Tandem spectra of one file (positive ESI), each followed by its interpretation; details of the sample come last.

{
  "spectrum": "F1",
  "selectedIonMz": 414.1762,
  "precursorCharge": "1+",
  "data": [[99.0442,216,"C5H7O2+"],[111.0442,221,"C6H7O2+"],[181.0497,385,"C9H9O4+"],[215.1067,215,"C14H15O2+"],[227.1072,220,"C15H15O2+"],[269.1177,239,"C17H17O3+"],[273.1127,251,"C16H17O4+"],[287.0919,236,"C16H15O5+"],[287.1279,354,"C17H19O4+"],[297.1122,246,"C18H17O4+"],[301.1074,211,"C17H17O5+"],[305.1024,234,"C16H17O6+"],[315.0864,229,"C17H15O6+ (loss of C2H13NO3)"],[315.1229,561,"C18H19O5+ (loss of CH9NO4)"],[319.1185,245,"C17H19O6+ (loss of C2H9NO3)"],[333.0972,407,"C17H17O7+ (loss of C2H11NO2)"],[333.1338,606,"C18H21O6+ (loss of CH7NO3)"],[343.1178,311,"C19H19O6+ (loss of H9NO3)"],[351.1080,313,"C17H19O8+ (loss of C2H9NO)"],[351.1451,299,"C18H23O7+ (loss of CH5NO2)"],[361.0912,262],[361.1286,840,"C19H21O7+ (loss of 2 H2O + NH3)"],[361.1662,208],[379.1016,636],[379.1400,999,"C19H23O8+ (loss of H2O + NH3)"],[397.1130,357],[397.1514,521],[414.1786,317,"C19H28NO9+ precursor"]]
}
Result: Likely formula C19H24O9 ([M+NH4]+, ion C19H28NO9+). Confidence 0.98. Retention 3.6 min.

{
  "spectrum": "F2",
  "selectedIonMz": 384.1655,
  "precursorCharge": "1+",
  "data": [[99.0441,141,"C5H7O2+"],[215.1069,178,"C14H15O2+"],[229.1225,145,"C15H17O2+"],[241.1226,144,"C16H17O2+"],[243.1017,184,"C15H15O3+"],[257.1175,207,"C16H17O3+"],[259.1335,145,"C16H19O3+"],[261.1126,161,"C15H17O4+"],[271.0971,156,"C16H15O4+"],[275.1280,200,"C16H19O4+"],[285.1126,349,"C17H17O4+ (loss of CH9NO4)"],[285.1485,142],[289.1084,173],[303.1233,480,"C17H19O5+ (loss of CH7NO3)"],[313.1074,170,"C18H17O5+ (loss of H9NO3)"],[313.1440,165],[321.0975,163,"C16H17O7+ (loss of C2H9NO)"],[321.1345,325,"C17H21O6+ (loss of CH5NO2)"],[331.1181,564,"C18H19O6+ (loss of 2 H2O + NH3)"],[331.1548,273],[349.0918,208],[349.1292,999,"C18H21O7+ (loss of H2O + NH3)"],[349.1656,250],[366.1191,204],[366.1563,229],[367.1024,155],[367.1416,795],[384.1686,345,"C18H26NO8+ precursor"]]
}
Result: Likely formula C18H22O8 ([M+NH4]+, ion C18H26NO8+). Confidence 0.98. Retention 3.8 min.

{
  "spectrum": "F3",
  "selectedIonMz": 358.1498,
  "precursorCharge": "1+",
  "data": [[100.1121,144],[114.0551,389],[114.0914,105],[182.1539,102,"C11H20NO+"],[189.0911,119,"C12H13O2+"],[196.1333,999,"C11H18NO2+"],[210.1491,298,"C12H20NO2+"],[213.1599,123],[217.0865,141,"C13H13O3+"],[231.1021,165,"C14H15O3+"],[233.1175,104,"C14H17O3+"],[249.1125,143,"C14H17O4+"],[259.0970,195,"C15H15O4+ (loss of CH9NO4)"],[259.1331,134],[263.0917,133,"C14H15O5+ (loss of C2H9NO3)"],[277.1075,359,"C15H17O5+ (loss of CH7NO3)"],[277.1433,126],[287.0918,112,"C16H15O5+ (loss of H9NO3)"],[287.1281,140],[295.1180,270,"C15H19O6+ (loss of CH5NO2)"],[305.1023,361,"C16H17O6+ (loss of 2 H2O + NH3)"],[305.1387,255],[323.1132,644,"C16H19O7+ (loss of H2O + NH3)"],[323.1497,255],[323.1967,500],[340.2232,149],[341.1243,425,"C16H21O8+ (loss of NH3)"],[341.2086,138]]
}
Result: Ion formula C16H24NO8+; adduct and structure open. Confidence 1.00. Retention 3.6 min.

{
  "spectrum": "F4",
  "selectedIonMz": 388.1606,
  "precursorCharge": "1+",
  "data": [[89.0599,398,"C4H9O2+"],[133.0860,239,"C6H13O3+"],[173.0961,155,"C12H13O+"],[201.0912,160,"C13H13O2+"],[215.1070,183,"C14H15O2+"],[219.1016,166,"C13H15O3+"],[229.0867,190,"C14H13O3+"],[243.1020,202,"C15H15O3+"],[245.1175,171,"C15H17O3+"],[247.0968,228,"C14H15O4+"],[261.1125,317,"C15H17O4+"],[271.0970,182,"C16H15O4+"],[275.0917,288,"C15H15O5+"],[279.1228,195,"C15H19O5+"],[289.1074,442,"C16H17O5+ (loss of CH9NO4)"],[289.1434,207],[293.1024,270,"C15H17O6+ (loss of C2H9NO3)"],[307.1178,653,"C16H19O6+ (loss of CH7NO3)"],[317.1021,284,"C17H17O6+ (loss of H9NO3)"],[317.1390,245],[321.0975,189,"C16H17O7+ (loss of CH9NO2)"],[325.1284,386,"C16H21O7+ (loss of CH5NO2)"],[335.1128,739,"C17H19O7+ (loss of 2 H2O + NH3)"],[335.1496,346],[353.0865,204],[353.1235,999,"C17H21O8+ (loss of H2O + NH3)"],[353.1604,231],[371.1343,396,"C17H23O9+ (loss of NH3)"]]
}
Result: Likely formula C17H22O9 ([M+NH4]+, ion C17H26NO9+). Confidence 0.98. Retention 3.7 min.

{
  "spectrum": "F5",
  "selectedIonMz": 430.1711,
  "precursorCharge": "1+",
  "data": [[215.1072,176,"C14H15O2+"],[243.1019,229],[261.1125,170,"C15H17O4+"],[271.0969,242,"C16H15O4+"],[285.1125,286,"C17H17O4+"],[287.1281,185,"C17H19O4+"],[289.1073,288,"C16H17O5+"],[299.0915,191,"C17H15O5+"],[303.0865,180,"C16H15O6+"],[303.1228,356,"C17H19O5+"],[313.1070,239,"C18H17O5+"],[317.1024,298,"C17H17O6+"],[321.1338,183,"C17H21O6+"],[331.1176,589,"C18H19O6+ (loss of CH9NO4)"],[331.1546,217],[335.1130,270,"C17H19O7+ (loss of C2H9NO3)"],[349.0911,230,"C17H17O8+ (loss of C2H11NO2)"],[349.1286,669,"C18H21O7+ (loss of CH7NO3)"],[359.1123,401,"C19H19O7+ (loss of H9NO3)"],[359.1499,278],[363.1085,174,"C18H19O8+ (loss of CH9NO2)"],[367.1018,190,"C17H19O9+ (loss of C2H9NO)"],[367.1395,330,"C18H23O8+ (loss of CH5NO2)"],[377.1234,824,"C19H21O8+ (loss of 2 H2O + NH3)"],[377.1613,330],[395.0951,247],[395.1341,999,"C19H23O9+ (loss of H2O + NH3)"],[413.1461,396]]
}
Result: Likely formula C19H24O10 ([M+NH4]+, ion C19H28NO10+). Confidence 0.96. Retention 3.6 min.

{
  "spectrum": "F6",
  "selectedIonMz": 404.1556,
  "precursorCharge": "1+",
  "data": [[109.0649,226,"C7H9O+"],[141.0911,349,"C8H13O2+"],[189.0910,217,"C12H13O2+"],[205.0861,219,"C12H13O3+"],[217.0861,252,"C13H13O3+"],[231.1017,282,"C14H15O3+"],[235.0963,213,"C13H15O4+"],[245.0811,245,"C14H13O4+"],[259.0970,306,"C15H15O4+"],[263.0919,322,"C14H15O5+"],[277.1074,358,"C15H17O5+"],[287.0920,213,"C16H15O5+"],[287.1284,246],[291.0867,280,"C15H15O6+"],[291.1227,217,"C16H19O5+"],[305.1022,596,"C16H17O6+ (loss of CH9NO4)"],[305.1386,359],[309.0974,340,"C15H17O7+ (loss of C2H9NO3)"],[323.1128,764,"C16H19O7+ (loss of CH7NO3)"],[333.0967,372,"C17H17O7+ (loss of H9NO3)"],[333.1338,384],[337.0918,237,"C16H17O8+ (loss of CH9NO2)"],[341.1233,397,"C16H21O8+ (loss of CH5NO2)"],[351.1074,847,"C17H19O8+ (loss of 2 H2O + NH3)"],[351.1446,550],[369.1183,999,"C17H21O9+ (loss of H2O + NH3)"],[369.1557,379],[387.1230,252]]
}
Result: Likely formula C17H22O10 ([M+NH4]+, ion C17H26NO10+). Confidence 0.95. Retention 3.5 min.

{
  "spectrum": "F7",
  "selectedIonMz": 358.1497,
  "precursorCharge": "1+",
  "data": [[89.0598,374,"C4H9O2+"],[133.0860,319,"C6H13O3+"],[173.0961,153,"C12H13O+"],[189.0909,182,"C12H13O2+"],[191.1068,133,"C12H15O2+"],[203.1066,171,"C13H15O2+"],[217.0863,243,"C13H13O3+"],[217.1219,131,"C14H17O2+"],[231.1018,262,"C14H15O3+"],[233.1172,157,"C14H17O3+"],[235.0968,160,"C13H15O4+"],[245.0809,162,"C14H13O4+"],[249.1123,227,"C14H17O4+"],[259.0969,275,"C15H15O4+ (loss of CH9NO4)"],[259.1332,215],[263.0918,196,"C14H15O5+ (loss of C2H9NO3)"],[277.1074,569,"C15H17O5+ (loss of CH7NO3)"],[277.1432,208],[287.0920,140,"C16H15O5+ (loss of H9NO3)"],[287.1281,185],[295.1181,421,"C15H19O6+ (loss of CH5NO2)"],[305.1021,480,"C16H17O6+ (loss of 2 H2O + NH3)"],[305.1388,403],[323.1129,999,"C16H19O7+ (loss of H2O + NH3)"],[323.1493,420],[340.1412,130],[341.1237,582,"C16H21O8+ (loss of NH3)"],[341.1609,174]]
}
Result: Ion formula C16H24NO8+; adduct and structure open. Confidence 1.00. Retention 3.8 min.

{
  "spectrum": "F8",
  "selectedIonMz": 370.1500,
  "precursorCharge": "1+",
  "data": [[99.0442,170,"C5H7O2+"],[101.0598,181,"C5H9O2+"],[111.0442,164,"C6H7O2+"],[126.0915,242],[156.0656,164,"C7H10NO3+"],[215.1070,149,"C14H15O2+"],[226.1439,999,"C12H20NO3+"],[243.1024,174,"C15H15O3+"],[243.1707,236],[245.1174,141,"C15H17O3+"],[261.1125,170,"C15H17O4+"],[271.0969,179,"C16H15O4+ (loss of CH9NO4)"],[271.1330,199],[289.1075,337,"C16H17O5+ (loss of CH7NO3)"],[289.1437,259],[299.1279,148],[307.1184,324,"C16H19O6+ (loss of CH5NO2)"],[317.1026,331,"C17H17O6+ (loss of 2 H2O + NH3)"],[317.1388,436],[334.1300,156],[335.1135,749,"C17H19O7+ (loss of H2O + NH3)"],[335.1497,490],[338.1243,164,"C16H20NO7+ (loss of CH4O)"],[352.1401,273,"C17H22NO7+ (loss of H2O)"],[353.1250,698],[353.1618,304],[353.2077,539],[370.1510,309,"C17H24NO8+ precursor"]]
}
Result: Ion formula C17H24NO8+; adduct and structure open. Confidence 0.95. Retention 3.7 min.

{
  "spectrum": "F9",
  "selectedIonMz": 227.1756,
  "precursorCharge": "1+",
  "data": [[100.1121,999,"C6H14N+"],[209.1651,304,"C12H21N2O+ (loss of H2O)"],[227.1756,462,"C12H23N2O2+ precursor"]]
}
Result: Ion formula C12H23N2O2+; adduct and structure open. Confidence 1.00. Retention 3.6 min.

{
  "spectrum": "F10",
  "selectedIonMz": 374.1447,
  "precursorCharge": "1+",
  "data": [[189.0911,204,"C12H13O2+"],[201.0910,200,"C13H13O2+"],[203.1069,216,"C13H15O2+"],[205.0859,233,"C12H13O3+"],[215.1067,210,"C14H15O2+"],[219.1018,225,"C13H15O3+"],[233.0811,269,"C13H13O4+"],[233.1171,243,"C14H17O3+"],[247.0966,318,"C14H15O4+"],[251.0914,217,"C13H15O5+"],[261.0762,207,"C14H13O5+"],[261.1124,294,"C15H17O4+"],[265.1075,304,"C14H17O5+"],[275.0918,343,"C15H15O5+ (loss of CH9NO4)"],[275.1279,421],[279.0868,262,"C14H15O6+ (loss of C2H9NO3)"],[279.1229,222,"C15H19O5+ (loss of CH5NO4)"],[293.1023,657,"C15H17O6+ (loss of CH7NO3)"],[293.1385,393],[297.0973,215,"C14H17O7+ (loss of C2H7NO2)"],[303.1229,365],[311.1128,614,"C15H19O7+ (loss of CH5NO2)"],[321.0969,582,"C16H17O7+ (loss of 2 H2O + NH3)"],[321.1335,706],[339.1073,999,"C16H19O8+ (loss of H2O + NH3)"],[339.1444,709],[357.1175,459,"C16H21O9+ (loss of NH3)"],[357.1546,226]]
}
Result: Likely formula C16H20O9 ([M+NH4]+, ion C16H24NO9+). Confidence 0.98. Retention 3.8 min.

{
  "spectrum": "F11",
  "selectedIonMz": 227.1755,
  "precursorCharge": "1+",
  "data": [[83.0857,44,"C6H11+"],[100.1121,999,"C6H14N+"],[209.1651,298,"C12H21N2O+ (loss of H2O)"],[227.1755,482,"C12H23N2O2+ precursor"]]
}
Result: Ion formula C12H23N2O2+; adduct and structure open. Confidence 1.00. Retention 3.7 min.

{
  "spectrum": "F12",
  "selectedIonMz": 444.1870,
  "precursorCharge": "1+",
  "data": [[231.1012,228,"C14H15O3+"],[243.1021,233,"C15H15O3+"],[257.1176,314],[271.0968,281],[273.1127,260],[285.1123,330,"C17H17O4+"],[289.1074,228],[299.1281,345,"C18H19O4+"],[303.0867,243],[303.1230,318,"C17H19O5+"],[317.1025,350,"C17H17O6+"],[317.1390,350,"C18H21O5+"],[327.1230,362,"C19H19O5+"],[331.1181,364,"C18H19O6+"],[335.1129,286,"C17H19O7+"],[345.0964,322,"C18H17O7+ (loss of C2H13NO3)"],[345.1339,779,"C19H21O6+ (loss of CH9NO4)"],[349.1296,282],[363.1069,544,"C18H19O8+ (loss of C2H11NO2)"],[363.1453,658],[373.1284,507,"C20H21O7+ (loss of H9NO3)"],[381.1181,405,"C18H21O9+ (loss of C2H9NO)"],[381.1563,249],[391.1006,408],[391.1395,982,"C20H23O8+ (loss of 2 H2O + NH3)"],[409.1113,686],[409.1503,999,"C20H25O9+ (loss of H2O + NH3)"],[427.1233,335]]
}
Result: Likely formula C20H26O10 ([M+NH4]+, ion C20H30NO10+). Confidence 0.99. Retention 3.8 min.

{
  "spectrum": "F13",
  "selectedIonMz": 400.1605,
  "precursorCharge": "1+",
  "data": [[189.0910,149,"C12H13O2+"],[201.0913,140,"C13H13O2+"],[213.0914,155,"C14H13O2+"],[215.1069,177,"C14H15O2+"],[227.1068,159,"C15H15O2+"],[231.1016,170,"C14H15O3+"],[245.1175,175,"C15H17O3+"],[255.1016,172,"C16H15O3+"],[257.1173,182,"C16H17O3+"],[259.0966,212,"C15H15O4+"],[273.1126,313,"C16H17O4+"],[283.1327,140],[287.0916,202,"C16H15O5+"],[291.1231,213,"C16H19O5+"],[301.1073,401,"C17H17O5+ (loss of CH9NO4)"],[301.1437,259],[305.1024,197,"C16H17O6+ (loss of C2H9NO3)"],[319.1180,601,"C17H19O6+ (loss of CH7NO3)"],[319.1543,226],[323.1133,141,"C16H19O7+ (loss of C2H7NO2)"],[329.1017,222,"C18H17O6+ (loss of H9NO3)"],[329.1390,232],[337.1288,423,"C17H21O7+ (loss of CH5NO2)"],[347.1127,629,"C18H19O7+ (loss of 2 H2O + NH3)"],[347.1498,407],[365.1236,999,"C18H21O8+ (loss of H2O + NH3)"],[365.1612,398],[383.1327,632]]
}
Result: Likely formula C18H22O9 ([M+NH4]+, ion C18H26NO9+). Confidence 0.98. Retention 3.7 min.

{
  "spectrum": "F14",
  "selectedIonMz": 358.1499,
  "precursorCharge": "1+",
  "data": [[89.0598,498,"C4H9O2+"],[114.0914,134],[133.0860,389,"C6H13O3+"],[173.0961,142,"C12H13O+"],[189.0910,192,"C12H13O2+"],[203.1067,180,"C13H15O2+"],[215.1069,132,"C14H15O2+"],[217.0861,213,"C13H13O3+"],[217.1221,135,"C14H17O2+"],[231.1021,273,"C14H15O3+"],[233.1172,171,"C14H17O3+"],[235.0963,161,"C13H15O4+"],[249.1126,218,"C14H17O4+"],[259.0969,312,"C15H15O4+ (loss of CH9NO4)"],[259.1332,220],[263.0917,191,"C14H15O5+ (loss of C2H9NO3)"],[277.1075,535,"C15H17O5+ (loss of CH7NO3)"],[277.1434,212],[287.0918,162,"C16H15O5+ (loss of H9NO3)"],[287.1280,169],[295.1181,412,"C15H19O6+ (loss of CH5NO2)"],[305.1022,493,"C16H17O6+ (loss of 2 H2O + NH3)"],[305.1386,382],[323.1131,999,"C16H19O7+ (loss of H2O + NH3)"],[323.1494,400],[340.1404,144,"C16H22NO7+ (loss of H2O)"],[341.1245,656],[341.1597,127]]
}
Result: Likely formula C16H20O8 ([M+NH4]+, ion C16H24NO8+). Confidence 0.99. Retention 3.7 min.

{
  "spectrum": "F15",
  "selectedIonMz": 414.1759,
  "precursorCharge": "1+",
  "data": [[83.0493,201,"C5H7O+"],[85.0286,256,"C4H5O2+"],[99.0441,374,"C5H7O2+"],[111.0441,255,"C6H7O2+"],[125.0598,193,"C7H9O2+"],[227.1070,214,"C15H15O2+"],[243.1020,198],[269.1176,215,"C17H17O3+"],[273.1123,255,"C16H17O4+"],[287.0919,203,"C16H15O5+"],[287.1280,349,"C17H19O4+"],[297.1122,208,"C18H17O4+"],[301.1073,240,"C17H17O5+"],[315.0863,195,"C17H15O6+ (loss of C2H13NO3)"],[315.1228,514,"C18H19O5+ (loss of CH9NO4)"],[333.0969,329,"C17H17O7+ (loss of C2H11NO2)"],[333.1337,635,"C18H21O6+ (loss of CH7NO3)"],[343.1179,352,"C19H19O6+ (loss of H9NO3)"],[351.1078,330,"C17H19O8+ (loss of C2H9NO)"],[351.1452,315],[361.0911,274],[361.1286,730,"C19H21O7+ (loss of 2 H2O + NH3)"],[361.1659,229],[379.1013,528],[379.1398,999,"C19H23O8+ (loss of H2O + NH3)"],[397.1124,296],[397.1508,506],[414.1771,254,"C19H28NO9+ precursor"]]
}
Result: Likely formula C19H24O9 ([M+NH4]+, ion C19H28NO9+). Confidence 0.97. Retention 3.7 min.

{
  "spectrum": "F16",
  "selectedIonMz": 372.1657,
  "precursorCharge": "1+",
  "data": [[89.0598,393,"C4H9O2+"],[99.0442,828,"C5H7O2+"],[114.0915,392],[117.0547,163,"C5H9O3+"],[133.0861,193,"C6H13O3+"],[203.1066,165,"C13H15O2+"],[210.1491,189,"C12H20NO2+"],[227.1074,148,"C15H15O2+"],[229.1222,156,"C15H17O2+"],[231.1019,256,"C14H15O3+"],[245.1176,261,"C15H17O3+"],[259.0969,209,"C15H15O4+"],[273.1125,407,"C16H17O4+ (loss of CH9NO4)"],[277.1075,237,"C15H17O5+ (loss of C2H9NO3)"],[291.0871,252,"C15H15O6+ (loss of C2H11NO2)"],[291.1231,533,"C16H19O5+ (loss of CH7NO3)"],[301.1074,244,"C17H17O5+ (loss of H9NO3)"],[301.1441,163],[309.0974,260,"C15H17O7+ (loss of C2H9NO)"],[309.1338,293,"C16H21O6+ (loss of CH5NO2)"],[319.0811,195],[319.1181,695,"C17H19O6+ (loss of 2 H2O + NH3)"],[319.1544,254],[337.0920,394],[337.1289,999,"C17H21O7+ (loss of H2O + NH3)"],[337.1653,180],[355.1022,292],[355.1400,557,"C17H23O8+ (loss of NH3)"]]
}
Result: Ion formula C17H26NO8+; adduct and structure open. Confidence 1.00. Retention 3.6 min.

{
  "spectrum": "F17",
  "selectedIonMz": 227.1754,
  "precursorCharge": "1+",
  "data": [[83.0857,45,"C6H11+"],[100.1121,999,"C6H14N+"],[181.0860,43],[209.1649,303,"C12H21N2O+ (loss of H2O)"],[227.1755,502,"C12H23N2O2+ precursor"]]
}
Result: Ion formula C12H23N2O2+; adduct and structure open. Confidence 1.00. Retention 3.8 min.

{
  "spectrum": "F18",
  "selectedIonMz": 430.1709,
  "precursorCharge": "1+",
  "data": [[99.0441,198,"C5H7O2+"],[141.0547,193,"C7H9O3+"],[215.1066,191,"C14H15O2+"],[243.1018,204],[257.1183,231,"C16H17O3+"],[271.0977,249,"C16H15O4+"],[275.0927,187],[285.1132,296,"C17H17O4+"],[289.1081,283,"C16H17O5+"],[303.1239,369,"C17H19O5+"],[313.1082,271,"C18H17O5+"],[313.1449,193],[317.1033,291],[321.1348,184],[331.1186,574,"C18H19O6+ (loss of CH9NO4)"],[331.1554,248],[335.1139,307],[349.0918,230,"C17H17O8+ (loss of C2H11NO2)"],[349.1296,724],[359.1131,368,"C19H19O7+ (loss of H9NO3)"],[359.1508,280],[367.1403,386],[377.1242,864,"C19H21O8+ (loss of 2 H2O + NH3)"],[377.1620,332],[395.0959,188],[395.1351,999,"C19H23O9+ (loss of H2O + NH3)"],[395.1736,205],[413.1460,403]]
}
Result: Likely formula C19H24O10 ([M+NH4]+, ion C19H28NO10+). Confidence 0.97. Retention 3.7 min.

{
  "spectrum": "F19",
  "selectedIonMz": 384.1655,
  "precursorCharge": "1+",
  "data": [[99.0442,164,"C5H7O2+"],[173.0963,134,"C12H13O+"],[215.1070,207,"C14H15O2+"],[229.1227,164,"C15H17O2+"],[243.1014,188,"C15H15O3+"],[257.1176,245,"C16H17O3+"],[261.1120,137,"C15H17O4+"],[271.0972,157,"C16H15O4+"],[275.1282,164,"C16H19O4+"],[285.1126,291,"C17H17O4+ (loss of CH9NO4)"],[285.1484,150],[289.1079,171,"C16H17O5+ (loss of C2H9NO3)"],[303.0870,142,"C16H15O6+ (loss of C2H11NO2)"],[303.1233,485,"C17H19O5+ (loss of CH7NO3)"],[313.1074,210,"C18H17O5+ (loss of H9NO3)"],[313.1440,144],[321.0975,150,"C16H17O7+ (loss of C2H9NO)"],[321.1345,351,"C17H21O6+ (loss of CH5NO2)"],[331.1183,590,"C18H19O6+ (loss of 2 H2O + NH3)"],[331.1550,231],[349.0923,230],[349.1295,999,"C18H21O7+ (loss of H2O + NH3)"],[349.1656,213],[366.1191,237],[366.1568,269],[367.1033,145],[367.1414,857],[384.1695,419,"C18H26NO8+ precursor"]]
}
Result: Likely formula C18H22O8 ([M+NH4]+, ion C18H26NO8+). Confidence 0.98. Retention 3.7 min.

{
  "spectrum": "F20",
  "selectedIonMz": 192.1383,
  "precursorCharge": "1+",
  "data": [[100.0757,60,"C5H10NO+ (loss of C7H8)"],[119.0493,999,"C8H7O+ (loss of C4H11N)"],[192.1383,891,"C12H18NO+ precursor"]]
}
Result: Ion formula C12H18NO+; adduct and structure open. Confidence 1.00. Retention 3.5 min.

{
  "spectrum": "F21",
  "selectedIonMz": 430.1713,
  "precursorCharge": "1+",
  "data": [[119.0704,186,"C5H11O3+"],[141.0547,320,"C7H9O3+"],[215.1071,189,"C14H15O2+"],[243.1020,241],[257.1173,208,"C16H17O3+"],[261.1126,199,"C15H17O4+"],[271.0969,245,"C16H15O4+"],[285.1125,277,"C17H17O4+"],[289.1075,266,"C16H17O5+"],[303.1231,373,"C17H19O5+"],[313.1073,268,"C18H17O5+"],[317.1022,279,"C17H17O6+"],[321.0974,183,"C16H17O7+"],[331.1179,587,"C18H19O6+ (loss of CH9NO4)"],[331.1549,189],[335.1130,270,"C17H19O7+ (loss of C2H9NO3)"],[349.0913,290,"C17H17O8+ (loss of C2H11NO2)"],[349.1286,664,"C18H21O7+ (loss of CH7NO3)"],[359.1124,377,"C19H19O7+ (loss of H9NO3)"],[359.1499,281],[367.1019,235,"C17H19O9+ (loss of C2H9NO)"],[367.1400,313,"C18H23O8+ (loss of CH5NO2)"],[377.1235,838,"C19H21O8+ (loss of 2 H2O + NH3)"],[377.1616,285],[395.0953,265],[395.1341,999,"C19H23O9+ (loss of H2O + NH3)"],[413.1474,420],[430.1666,189,"C19H28NO10+ precursor"]]
}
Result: Likely formula C19H24O10 ([M+NH4]+, ion C19H28NO10+). Confidence 0.97. Retention 3.5 min.

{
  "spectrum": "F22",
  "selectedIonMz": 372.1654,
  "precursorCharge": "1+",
  "data": [[100.0757,52],[100.1121,164],[111.0441,96,"C6H7O2+"],[114.0914,359],[128.0706,163],[140.0706,55],[182.1541,254,"C11H20NO+"],[209.1650,51],[210.1490,999,"C12H20NO2+"],[227.1756,105],[228.1596,201,"C12H22NO3+"],[241.1548,53],[245.1860,93],[273.1129,47,"C16H17O4+ (loss of CH9NO4)"],[291.1234,64,"C16H19O5+ (loss of CH7NO3)"],[319.1185,91,"C17H19O6+ (loss of 2 H2O + NH3)"],[337.1294,125,"C17H21O7+ (loss of H2O + NH3)"],[337.2119,285],[354.2388,143],[355.1409,65],[355.2227,148]]
}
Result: Ion formula C17H26NO8+; adduct and structure open. Confidence 0.91. Retention 3.8 min.

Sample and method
Source given for the study: environmental samples
Mass spectrometer: Q Exactive
Study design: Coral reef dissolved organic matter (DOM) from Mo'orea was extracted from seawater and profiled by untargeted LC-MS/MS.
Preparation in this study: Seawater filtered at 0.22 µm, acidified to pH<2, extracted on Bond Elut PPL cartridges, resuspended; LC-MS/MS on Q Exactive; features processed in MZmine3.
Method: Q Exactive LC-MS/MS, PPL extract
Setting: coral reef, Mo'orea
Material: seawater DOM (PPL extract)
Title: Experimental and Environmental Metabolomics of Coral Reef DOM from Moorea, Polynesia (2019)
